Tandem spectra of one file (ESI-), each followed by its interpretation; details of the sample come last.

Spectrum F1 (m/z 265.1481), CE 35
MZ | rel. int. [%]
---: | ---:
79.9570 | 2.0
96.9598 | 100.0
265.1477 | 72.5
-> [M-H]- of C12H26O4S: Dodecyl sulfate, CCCCCCCCCCCCOS(=O)(=O)O, or an isomer much like it. Likely class: Organic sulfuric acids and derivatives. RT 0.9 min.
Structure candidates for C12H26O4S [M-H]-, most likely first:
- Dodecyl sulfate, CCCCCCCCCCCCOS(=O)(=O)O 0.91
- none of these 0.09

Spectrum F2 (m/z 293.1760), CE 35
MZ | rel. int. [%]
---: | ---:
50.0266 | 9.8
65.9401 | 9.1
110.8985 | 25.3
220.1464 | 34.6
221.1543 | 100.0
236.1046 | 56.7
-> Composition C17H25O4-; not identified further. RT 0.8 min.

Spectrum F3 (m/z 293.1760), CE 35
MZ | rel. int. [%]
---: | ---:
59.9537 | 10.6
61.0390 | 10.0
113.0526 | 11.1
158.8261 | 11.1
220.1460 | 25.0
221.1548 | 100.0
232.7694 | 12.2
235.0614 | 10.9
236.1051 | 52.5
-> Composition C17H25O4-; not identified further. RT 0.3 min.

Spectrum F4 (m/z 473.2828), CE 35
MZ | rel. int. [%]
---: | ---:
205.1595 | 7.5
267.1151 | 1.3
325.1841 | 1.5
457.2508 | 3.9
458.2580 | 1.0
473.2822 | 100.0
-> C28H42O4P-; most likely C28H43O4P as [M-H]-. No structure assigned. RT 0.9 min.
Structure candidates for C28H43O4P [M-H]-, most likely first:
- bis(3,5-ditert-butyl-4-hydroxyphenyl)phosphinic acid, CC(C)(C)c1cc(P(=O)(O)c2cc(C(C)(C)C)c(O)c(C(C)(C)C)c2)cc(C(C)(C)C)c1O 0.12
- bis(2,4-ditert-butylphenyl) hydrogen phosphate, CC(C)(C)c1ccc(OP(=O)(O)Oc2ccc(C(C)(C)C)cc2C(C)(C)C)c(C(C)(C)C)c1 0.07
- bis(3,5-ditert-butylphenyl) hydrogen phosphate, CC(C)(C)c1cc(OP(=O)(O)Oc2cc(C(C)(C)C)cc(C(C)(C)C)c2)cc(C(C)(C)C)c1 0.03
- none of these 0.78

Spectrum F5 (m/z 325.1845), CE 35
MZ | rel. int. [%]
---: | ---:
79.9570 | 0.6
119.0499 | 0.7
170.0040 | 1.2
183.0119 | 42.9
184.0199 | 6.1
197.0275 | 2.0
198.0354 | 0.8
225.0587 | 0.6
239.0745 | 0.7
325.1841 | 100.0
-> Composition C18H29O3S-; not identified further. Likely class: Benzene and substituted derivatives. RT 0.9 min.

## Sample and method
Sample origin: Vibrio cholerae
Acquired on: Thermo Fusion Orbitrap
Method: hilic neg
Material: bacterial cells
Strain: N16961 background
Sample: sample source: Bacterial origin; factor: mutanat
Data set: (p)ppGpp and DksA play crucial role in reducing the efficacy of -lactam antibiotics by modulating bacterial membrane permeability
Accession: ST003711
